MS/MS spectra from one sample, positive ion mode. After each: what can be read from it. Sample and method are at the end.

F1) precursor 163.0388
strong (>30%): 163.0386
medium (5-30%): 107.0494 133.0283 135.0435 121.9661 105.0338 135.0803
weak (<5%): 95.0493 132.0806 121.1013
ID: The ion is C9H7O3+. Eluted at 137 s.
Annotated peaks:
- 163.0386 precursor
- 135.0435 C8H7O2+
- 133.0283 C8H5O2+
- 107.0494 C7H7O+
- 105.0338 C7H5O+
Structure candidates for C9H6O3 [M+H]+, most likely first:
- 4-Methylphthalic anhydride, Cc1ccc2c(c1)C(=O)OC2=O: 0.10
- something else: 0.90

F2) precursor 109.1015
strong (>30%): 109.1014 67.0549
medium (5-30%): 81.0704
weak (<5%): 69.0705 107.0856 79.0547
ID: The ion is C8H13+. Eluted at 139 s.
Annotated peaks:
- 109.1014 precursor
- 81.0704 C6H9+
- 79.0547 C6H7+
- 69.0705 C5H9+
- 67.0549 C5H7+

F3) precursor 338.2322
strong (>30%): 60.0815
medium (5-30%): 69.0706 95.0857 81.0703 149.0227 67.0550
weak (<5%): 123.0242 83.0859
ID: The ion is C19H32NO4+. Eluted at 177 s.
Annotated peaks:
- 95.0857 C7H11+
- 83.0859 C6H11+
- 81.0703 C6H9+
- 69.0706 C5H9+
- 67.0550 C5H7+

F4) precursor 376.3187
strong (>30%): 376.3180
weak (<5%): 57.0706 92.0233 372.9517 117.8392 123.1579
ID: The ion is C22H43NNaO2+. Another ion of the same compound would help confirm this. Eluted at 285 s.
Annotated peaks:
- 376.3180 precursor
- 57.0706 C4H9+

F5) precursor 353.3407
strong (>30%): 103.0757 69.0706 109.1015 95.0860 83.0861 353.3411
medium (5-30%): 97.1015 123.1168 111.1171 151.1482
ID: C23H45O2+; most likely C23H44O2 as [M+H]+. No structure assigned. Eluted at 297 s.
Annotated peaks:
- 353.3411 precursor
- 151.1482 C11H19+
- 123.1168 C9H15+
- 111.1171 C8H15+
- 109.1015 C8H13+
- 103.0757 C5H11O2+
- 97.1015 C7H13+
- 95.0860 C7H11+
- 83.0861 C6H11+
- 69.0706 C5H9+

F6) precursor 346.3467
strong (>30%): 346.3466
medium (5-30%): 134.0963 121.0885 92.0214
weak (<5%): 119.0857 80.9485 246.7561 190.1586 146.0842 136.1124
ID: The ion is C24H44N+. Eluted at 338 s.
Annotated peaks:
- 346.3466 precursor
- 190.1586 C13H20N+
- 136.1124 C9H14N+
- 134.0963 C9H12N+
- 121.0885 C8H11N+•
- 119.0857 C9H11+

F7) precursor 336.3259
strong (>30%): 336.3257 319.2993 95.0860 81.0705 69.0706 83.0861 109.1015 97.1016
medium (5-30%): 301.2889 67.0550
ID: C22H42NO+; most likely C22H41NO as [M+H]+. No structure assigned. Eluted at 379 s.
Annotated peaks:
- 336.3257 precursor
- 319.2993 C22H39O+
- 301.2889 C22H37+
- 109.1015 C8H13+
- 97.1016 C7H13+
- 95.0860 C7H11+
- 83.0861 C6H11+
- 81.0705 C6H9+
- 69.0706 C5H9+
- 67.0550 C5H7+

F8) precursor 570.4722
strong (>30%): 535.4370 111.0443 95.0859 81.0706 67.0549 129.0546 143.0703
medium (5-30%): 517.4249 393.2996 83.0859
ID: Precursor ion composition C33H64NO6+; no structure assigned. Eluted at 404 s.
Annotated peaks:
- 535.4370 C33H59O5+
- 517.4249 C33H57O4+
- 143.0703 C7H11O3+
- 129.0546 C6H9O3+
- 111.0443 C6H7O2+
- 95.0859 C7H11+
- 83.0859 C6H11+
- 81.0706 C6H9+
- 67.0549 C5H7+

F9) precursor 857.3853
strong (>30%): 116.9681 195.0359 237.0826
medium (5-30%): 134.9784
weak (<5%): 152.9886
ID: No confident match or formula. Eluted at 418 s.

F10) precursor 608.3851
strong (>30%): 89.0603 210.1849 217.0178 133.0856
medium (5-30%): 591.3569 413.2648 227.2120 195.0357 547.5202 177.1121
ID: The ion is C26H58NO14+. Likely class: Organooxygen compounds. Eluted at 478 s.
Annotated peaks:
- 210.1849 C13H24NO+
- 177.1121 C8H17O4+
- 133.0856 C6H13O3+
- 89.0603 C4H9O2+

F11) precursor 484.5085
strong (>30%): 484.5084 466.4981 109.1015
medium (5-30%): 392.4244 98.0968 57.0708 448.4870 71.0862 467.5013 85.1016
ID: C31H66NO2+; most likely C31H65NO2 as [M+H]+. No structure assigned. Eluted at 518 s.
Annotated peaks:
- 484.5084 precursor
- 466.4981 C31H64NO+
- 109.1015 C8H13+
- 98.0968 C6H12N+
- 85.1016 C6H13+
- 71.0862 C5H11+
- 57.0708 C4H9+

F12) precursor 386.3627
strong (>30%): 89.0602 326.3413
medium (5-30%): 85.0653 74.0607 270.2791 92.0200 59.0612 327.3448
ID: The ion is C23H48NO3+. Eluted at 562 s.
Annotated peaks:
- 270.2791 C17H36NO+
- 85.0653 C5H9O+
- 74.0607 C3H8NO+

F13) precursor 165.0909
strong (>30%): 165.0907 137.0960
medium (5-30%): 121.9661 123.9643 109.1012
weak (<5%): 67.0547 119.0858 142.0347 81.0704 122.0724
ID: The ion is C10H13O2+. Possibly formed in the source. Eluted at 633 s.
Annotated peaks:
- 165.0907 precursor
- 137.0960 C9H13O+
- 122.0724 C8H10O+•
- 119.0858 C9H11+
- 109.1012 C8H13+
- 81.0704 C6H9+
- 67.0547 C5H7+

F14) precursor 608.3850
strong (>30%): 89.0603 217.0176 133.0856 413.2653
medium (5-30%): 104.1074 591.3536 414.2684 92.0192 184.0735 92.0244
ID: The ion is C26H58NO14+. Likely class: Organooxygen compounds. Eluted at 655 s.
Annotated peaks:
- 184.0735 C9H12O4+•
- 133.0856 C6H13O3+
- 89.0603 C4H9O2+

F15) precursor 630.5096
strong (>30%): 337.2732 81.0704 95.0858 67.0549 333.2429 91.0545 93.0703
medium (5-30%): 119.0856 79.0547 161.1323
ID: Lipid: DG 36:6 (C39H64O5, [M+NH4]+). Only the total of carbons and double bonds is known. Eluted at 832 s.
Annotated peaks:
- 333.2429 C21H33O3+
- 161.1323 C12H17+
- 119.0856 C9H11+
- 95.0858 C7H11+
- 93.0703 C7H9+
- 91.0545 C7H7+
- 81.0704 C6H9+
- 79.0547 C6H7+
- 67.0549 C5H7+

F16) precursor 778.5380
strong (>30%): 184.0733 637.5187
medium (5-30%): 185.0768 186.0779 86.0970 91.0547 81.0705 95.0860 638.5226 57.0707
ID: The ion is C44H77NO8P+. Likely class: Glycerophospholipids. Eluted at 865 s.
Annotated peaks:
- 184.0733 C5H15NO4P+
- 95.0860 C7H11+
- 91.0547 C7H7+
- 86.0970 C5H12N+
- 81.0705 C6H9+
- 57.0707 C4H9+

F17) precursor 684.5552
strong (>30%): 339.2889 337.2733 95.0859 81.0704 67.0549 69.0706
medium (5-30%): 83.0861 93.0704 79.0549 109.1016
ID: diacylglycerol; DG 40:7; C43H70O5; [M+NH4]+. Eluted at 907 s.
Annotated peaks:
- 109.1016 C8H13+
- 95.0859 C7H11+
- 93.0704 C7H9+
- 83.0861 C6H11+
- 81.0704 C6H9+
- 79.0549 C6H7+
- 69.0706 C5H9+
- 67.0549 C5H7+

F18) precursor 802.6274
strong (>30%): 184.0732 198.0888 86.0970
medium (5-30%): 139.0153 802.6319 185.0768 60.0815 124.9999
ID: C45H89NO8P+; most likely C45H88NO8P as [M+H]+. No structure assigned. Likely class: Glycerophospholipids. Eluted at 921 s.
Annotated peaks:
- 802.6319 precursor
- 198.0888 C6H17NO4P+
- 184.0732 C5H15NO4P+
- 139.0153 C3H8O4P+
- 124.9999 C2H6O4P+
- 86.0970 C5H12N+
- 60.0815 C3H10N+
Structure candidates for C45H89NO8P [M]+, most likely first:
- CCCCCCCCC=CCCCCCCCC(=O)OC(COC(=O)CCCCCCCCCCCCCCCCC)COP(=O)(OC)OCC[N+](C)(C)C (in silico): 0.11
- something else: 0.89

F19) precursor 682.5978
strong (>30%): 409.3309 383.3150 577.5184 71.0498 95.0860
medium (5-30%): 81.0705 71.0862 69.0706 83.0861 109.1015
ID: triacylglycerol; TG 38:1; C41H76O6; [M+NH4]+. Eluted at 1001 s.
Annotated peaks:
- 109.1015 C8H13+
- 95.0860 C7H11+
- 83.0861 C6H11+
- 81.0705 C6H9+
- 71.0862 C5H11+
- 71.0498 C4H7O+
- 69.0706 C5H9+

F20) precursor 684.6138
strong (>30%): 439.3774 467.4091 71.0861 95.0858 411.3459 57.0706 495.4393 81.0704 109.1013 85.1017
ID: Lipid: TG 38:0 (C41H78O6, [M+NH4]+). Eluted at 1022 s.
Annotated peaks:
- 109.1013 C8H13+
- 95.0858 C7H11+
- 85.1017 C6H13+
- 81.0704 C6H9+
- 71.0861 C5H11+
- 57.0706 C4H9+

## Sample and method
Sample origin: Homo sapiens
Instrument: Q-Exactive MS
Study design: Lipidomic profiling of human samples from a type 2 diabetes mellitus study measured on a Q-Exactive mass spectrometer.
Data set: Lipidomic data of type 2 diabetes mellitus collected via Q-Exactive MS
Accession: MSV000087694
